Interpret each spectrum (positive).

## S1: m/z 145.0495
53.039:37 57.034:38 62.930:31 71.050:232[C4H7O+ loss of C2H2O3] 81.034:77[C5H5O+ loss of CH2O2 + H2O] 85.029:63[C4H5O2+ loss of C2H4O2] 99.045:999[C5H7O2+ loss of CH2O2] 103.956:52 118.066:38 121.967:340 127.039:289[C6H7O3+ loss of H2O] 145.050:195[C6H9O4+ (precursor)]
Best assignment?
Ion formula C6H9O4+; adduct and structure open. (p = 1.00). Eluted at 445 s.

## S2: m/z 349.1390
70.066:811[C4H8N+] 86.097:229[C5H12N+] 97.029:373[C5H5O2+] 116.071:151[C5H10NO2+] 120.081:264[C8H10N+] 217.098:151[C12H13N2O2+ loss of C5H8O4] 254.082:455[C15H12NO3+ loss of C2H9NO3] 259.108:162[C14H15N2O3+ loss of C3H6O3] 285.124:175[C16H17N2O3+ loss of CH2O2 + H2O] 301.120:162[C16H17N2O4+ loss of CH4O2] 313.118:151 331.129:965[C17H19N2O5+ loss of H2O] 331.167:153 349.140:999[C17H21N2O6+ (precursor)]
Best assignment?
Ion formula C17H21N2O6+; adduct and structure open. (p = 0.98). Eluted at 449 s.

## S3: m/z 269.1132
81.034:130[C5H5O+ loss of C7H12N2O4] 124.076:113[C7H10NO+ loss of C5H7NO4] 143.046:276[C5H7N2O3+ loss of C7H10O2] 152.071:82[C8H10NO2+ loss of C4H7NO3] 171.040:328[C6H7N2O4+ loss of C6H10O] 181.097:114[C9H13N2O2+ loss of C3H4O3] 185.056:125[C7H9N2O4+ loss of C5H8O] 199.108:999[C9H15N2O3+ loss of C3H2O2] 223.108:111[C11H15N2O3+ loss of CH2O2] 223.145:101 227.103:227[C10H15N2O4+ loss of C2H2O] 241.119:102[C11H17N2O4+ loss of CO] 251.139:87 252.087:112[C12H14NO5+ loss of NH3]
What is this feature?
Ion formula C12H17N2O5+; adduct and structure open. (p = 0.99). Eluted at 457 s.

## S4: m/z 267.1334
72.082:92[C4H10N+ loss of C9H9NO4] 74.061:713[C3H8NO+ loss of C10H11NO3] 89.060:94[C4H9O2+ loss of C9H10N2O2] 120.081:160[C8H10N+ loss of C5H9NO4] 166.087:411[C9H12NO2+ loss of C4H7NO2] 189.103:118[C11H13N2O+ loss of C2H6O3] 194.118:270[C11H16NO2+ loss of C2H3NO2] 196.095:92 207.114:113[C11H15N2O2+ loss of C2H4O2] 221.129:266[C12H17N2O2+ loss of CH2O2] 222.161:215 249.124:644[C13H17N2O3+ loss of H2O] 250.072:97 267.135:999[C13H19N2O4+ (precursor)]
What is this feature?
Ion formula C13H19N2O4+; adduct and structure open. (p = 1.00). Eluted at 454 s.

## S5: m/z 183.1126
123.092:97[C7H11N2+ loss of C2H4O2] 135.092:112[C8H11N2+ loss of CH4O2] 139.087:31[C7H11N2O+ loss of C2H4O] 165.103:653[C9H13N2O+ loss of H2O] 183.113:999[C9H15N2O2+ (precursor)]
What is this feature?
Ion formula C9H15N2O2+; adduct and structure open. (p = 0.99). Eluted at 458 s.

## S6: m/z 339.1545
70.066:249[C4H8N+] 86.097:200[C5H12N+] 96.045:688[C5H6NO+] 110.072:137 115.087:192[C5H11N2O+] 116.071:70[C5H10NO2+] 126.056:104[C6H8NO2+] 156.077:119 177.055:284[C10H9O3+ loss of C6H14N2O3] 197.129:97[C10H17N2O2+ loss of C6H6O4] 198.113:233[C10H16NO3+ loss of C6H7NO3] 293.151:101[C15H21N2O4+ loss of CH2O2] 321.183:118 339.155:999[C16H23N2O6+ (precursor)]
Best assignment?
Ion formula probably C16H23N2O6+. (p = 0.80). Eluted at 446 s.

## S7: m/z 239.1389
114.092:145[C6H12NO+ loss of C6H7NO2] 126.055:71[C6H8NO2+ loss of C6H11NO] 134.097:32 136.112:53[C9H14N+ loss of C3H5NO3] 175.124:103[C11H15N2+ loss of CH2O2 + H2O] 193.134:89[C11H17N2O+ loss of CH2O2] 194.118:57[C11H16NO2+ loss of CH3NO] 211.145:48[C11H19N2O2+ loss of CO] 221.095:38 221.129:999[C12H17N2O2+ loss of H2O] 239.140:477[C12H19N2O3+ (precursor)]
Which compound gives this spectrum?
Ion formula C12H19N2O3+; adduct and structure open. (p = 0.99). Eluted at 446 s.

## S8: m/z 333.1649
70.066:161[C4H8N+] 81.034:100[C5H5O+] 86.097:329[C5H12N+] 102.056:129[C4H8NO2+] 116.071:140[C5H10NO2+] 120.081:103[C8H10N+] 130.050:136[C5H8NO3+] 144.102:147[C7H14NO2+ loss of C7H11NO5] 148.061:434[C5H10NO4+ loss of C9H15NO3] 158.118:999[C8H16NO2+ loss of C6H9NO5] 173.129:242[C8H17N2O2+ loss of C6H8O5] 174.113:257[C8H16NO3+ loss of C6H9NO4] 174.132:247 315.137:157
What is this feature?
Ion C14H25N2O7+, likely [M+H]+ of C14H24N2O7; structure open. (p = 0.98). Eluted at 456 s.

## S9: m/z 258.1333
81.034:438[C5H5O+ loss of C7H15NO4] 84.081:100[C5H10N+ loss of C7H10O5] 86.097:215[C5H12N+ loss of C7H8O5] 97.029:427[C5H5O2+ loss of C7H15NO3] 112.040:137[C5H6NO2+ loss of C7H14O3] 120.081:77[C8H10N+ loss of C4H10O5] 121.065:84[C8H9O+ loss of C4H11NO4] 143.058:484 164.107:174[C10H14NO+ loss of C2H6O4] 194.118:86[C11H16NO2+ loss of CH2O2 + H2O] 210.113:290[C11H16NO3+ loss of CH4O2] 212.129:999[C11H18NO3+ loss of CH2O2] 241.061:120 258.134:976[C12H20NO5+ (precursor)]
Which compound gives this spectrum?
Ion formula C12H20NO5+; adduct and structure open. (p = 0.99). Eluted at 449 s.

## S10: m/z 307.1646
70.066:212[C4H8N+] 96.045:141[C5H6NO+] 114.055:114[C5H8NO2+ loss of C11H15NO2] 116.071:175[C5H10NO2+ loss of C11H13NO2] 120.081:344[C8H10N+ loss of C8H13NO4] 132.081:132[C9H10N+ loss of C7H13NO4] 189.103:527[C11H13N2O+ loss of C5H10O3] 191.083:111[C10H11N2O2+ loss of C6H12O2] 211.145:434[C11H19N2O2+ loss of C5H4O2] 215.119:124[C13H15N2O+ loss of C3H8O3] 217.096:202 261.124:260[C14H17N2O3+ loss of C2H6O] 263.103:138[C13H15N2O4+ loss of C3H8] 307.167:999[C16H23N2O4+ (precursor)]
Which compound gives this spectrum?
Ion formula probably C16H23N2O4+. (p = 0.57). Eluted at 463 s.

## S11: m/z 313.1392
70.066:385[C4H8N+] 72.082:386[C4H10N+] 81.034:209[C5H5O+] 86.097:577[C5H12N+] 138.092:999[C8H12NO+ loss of C6H9NO5] 151.039:397[C8H7O3+ loss of C6H14N2O3] 154.087:193[C8H12NO2+ loss of C6H9NO4] 166.087:194[C9H12NO2+ loss of C5H9NO4] 168.066:303[C8H10NO3+ loss of C6H11NO3] 181.134:205[C10H17N2O+ loss of C4H4O5] 253.155:212 267.136:454[C13H19N2O4+ loss of CH2O2] 295.170:256 296.152:289
Identity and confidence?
Ion formula C14H21N2O6+; adduct and structure open. (p = 0.97). Eluted at 453 s.

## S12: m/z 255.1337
135.092:98[C8H11N2+ loss of C4H8O4] 139.087:95[C7H11N2O+ loss of C5H8O3] 151.087:177[C8H11N2O+ loss of C4H8O3] 165.103:125[C9H13N2O+ loss of C3H6O3] 177.103:581[C10H13N2O+ loss of C2H6O3] 181.134:207[C10H17N2O+ loss of C2H2O3] 191.118:113[C11H15N2O+ loss of CH2O2 + H2O] 193.098:140[C10H13N2O2+ loss of C2H6O2] 195.113:365[C10H15N2O2+ loss of C2H4O2] 209.129:105[C11H17N2O2+ loss of CH2O2] 211.108:140[C10H15N2O3+ loss of C2H4O] 213.124:78[C10H17N2O3+ loss of C2H2O] 237.124:450[C12H17N2O3+ loss of H2O] 255.135:999[C12H19N2O4+ (precursor)]
Identity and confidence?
Ion formula C12H19N2O4+; adduct and structure open. (p = 0.99). Eluted at 458 s.

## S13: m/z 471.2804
70.066:999[C4H8N+] 72.082:270[C4H10N+] 86.097:940[C5H12N+] 110.072:131[C5H8N3+] 116.071:329[C5H10NO2+] 177.055:204[C10H9O3+] 183.150:170[C10H19N2O+] 211.145:196[C11H19N2O2+] 215.140:247[C10H19N2O3+] 227.102:154 229.155:281[C11H21N2O3+] 243.135:496[C11H19N2O4+] 245.112:177 247.119:119
Annotation?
Ion C22H39N4O7+, likely [M+H]+ of C22H38N4O7; structure open. (p = 0.96). Eluted at 456 s.

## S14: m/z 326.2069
70.066:945[C4H8N+] 86.097:246[C5H12N+] 116.071:246[C5H10NO2+] 152.035:204[C7H6NO3+ loss of C9H22N2O] 168.066:184[C8H10NO3+ loss of C8H18N2O] 183.150:999[C10H19N2O+ loss of C6H9NO3] 192.085:112 209.093:128[C10H13N2O3+ loss of C6H15NO] 211.144:222[C11H19N2O2+ loss of C5H9NO2] 237.160:74[C13H21N2O2+ loss of C3H7NO2] 280.169:106 281.150:104[C14H21N2O4+ loss of C2H7N] 308.153:164 326.210:103[C16H28N3O4+ (precursor)]
Identity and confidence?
Ion C16H28N3O4+, likely [M+H]+ of C16H27N3O4; structure open. (p = 0.90). Eluted at 450 s.
Possible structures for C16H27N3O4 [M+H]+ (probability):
- Pro-Leu-Pro, CC(C)CC(NC(=O)C1CCCN1)C(=O)N1CCCC1C(=O)O 21%
- Pro-Ile-Pro, CCC(C)C(NC(=O)C1CCCN1)C(=O)N1CCCC1C(=O)O 18%
- not listed 61%

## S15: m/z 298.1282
70.066:59[C4H8N+] 81.034:57[C5H5O+] 86.097:100[C5H12N+] 123.081:190[C8H11O+ loss of C6H9NO5] 189.066:126 211.108:94 217.061:170 252.124:301[C13H18NO4+ loss of CH2O2] 254.103:89[C12H16NO5+ loss of C2H4O] 263.081:70 280.119:999[C14H18NO5+ loss of H2O] 281.093:544 281.148:131 298.130:802[C14H20NO6+ (precursor)]
Best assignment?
Ion formula C14H20NO6+; adduct and structure open. (p = 0.93). Eluted at 454 s.
Possible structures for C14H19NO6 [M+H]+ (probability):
- COc1ccc(C=NC2C(O)OC(CO)C(O)C2O)cc1 15%
- not listed 85%

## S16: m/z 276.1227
70.066:403[C4H8N+] 71.069:123 86.097:77[C5H12N+ loss of C10H6O4] 120.081:165[C8H10N+ loss of C7H8O4] 134.060:158[C8H8NO+ loss of C7H10O3] 152.071:169[C8H10NO2+ loss of C7H8O2] 153.079:142[C8H11NO2+•] 216.066:99[C12H10NO3+ loss of C3H8O] 230.082:408[C13H12NO3+ loss of C2H6O] 230.140:166 231.113:106 258.077:108 258.113:304 276.124:999[C15H18NO4+ (precursor)]
Best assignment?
Ion formula C15H18NO4+; adduct and structure open. (p = 1.00). Eluted at 450 s.

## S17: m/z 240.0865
69.071:85[C5H9+ loss of C6H5NO5] 108.045:95[C6H6NO+ loss of C5H8O4] 125.048:72 126.055:999[C6H8NO2+ loss of C5H6O3] 138.056:75[C7H8NO2+ loss of C4H6O3] 164.071:86[C9H10NO2+ loss of C2H4O3] 166.123:57 194.085:75 194.118:605 204.066:66[C11H10NO3+ loss of 2 H2O] 222.077:124[C11H12NO4+ loss of H2O] 222.113:55 222.132:299 240.087:116[C11H14NO5+ (precursor)]
Best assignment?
Ion formula C11H14NO5+; adduct and structure open. (p = 1.00). Eluted at 446 s.

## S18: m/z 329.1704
70.066:206[C4H8N+] 72.082:116[C4H10N+] 86.097:304[C5H12N+] 97.029:199[C5H5O2+] 169.134:167[C9H17N2O+ loss of C6H8O5] 170.082:135[C8H12NO3+ loss of C7H13NO3] 170.138:154 185.129:999[C9H17N2O2+ loss of C6H8O4] 185.165:244[C10H21N2O+ loss of C5H4O5] 194.118:110[C11H16NO2+ loss of C4H9NO4] 283.166:277[C14H23N2O4+ loss of CH2O2] 293.150:753[C15H21N2O4+ loss of 2 H2O] 311.163:116[C15H23N2O5+ loss of H2O] 329.169:240[C15H25N2O6+ (precursor)]
Best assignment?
Ion formula C15H25N2O6+; adduct and structure open. (p = 0.98). Eluted at 444 s.

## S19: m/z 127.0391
53.039:34[C4H5+ loss of C2H2O3] 55.019:49[C3H3O+ loss of C3H4O2] 57.034:10 71.050:52[C4H7O+ loss of C2O2] 81.034:95[C5H5O+ loss of CH2O2] 81.053:16 82.066:48 99.045:20[C5H7O2+ loss of CO] 100.076:9 109.029:293[C6H5O2+ loss of H2O] 110.024:22 110.060:9 127.040:999[C6H7O3+ (precursor)]
Annotation?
Ion formula C6H7O3+; adduct and structure open. (p = 1.00). Eluted at 443 s.

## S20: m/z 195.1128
70.066:111[C4H8N+ loss of C6H7NO2] 89.060:10 98.061:22[C5H8NO+ loss of C5H7NO] 108.045:93[C6H6NO+ loss of C4H9NO] 135.092:46[C8H11N2+ loss of C2H4O2] 136.076:11[C8H10NO+ loss of C2H5NO] 147.092:42[C9H11N2+ loss of CH4O2] 149.108:57[C9H13N2+ loss of CH2O2] 159.092:29[C10H11N2+ loss of 2 H2O] 177.055:13 177.103:163[C10H13N2O+ loss of H2O] 178.087:25[C10H12NO2+ loss of NH3] 185.071:10 195.113:999[C10H15N2O2+ (precursor)]
Identity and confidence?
Ion formula C10H15N2O2+; adduct and structure open. (p = 0.99). Eluted at 443 s.

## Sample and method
Source given for the study: cereal vinegar sediment (food)
Instrument: Q Exactive HF-X
Material: cereal vinegar sediment
Extract: 80% methanol
Method: positive mode, HSS T3, Q Exactive HF-X
Title: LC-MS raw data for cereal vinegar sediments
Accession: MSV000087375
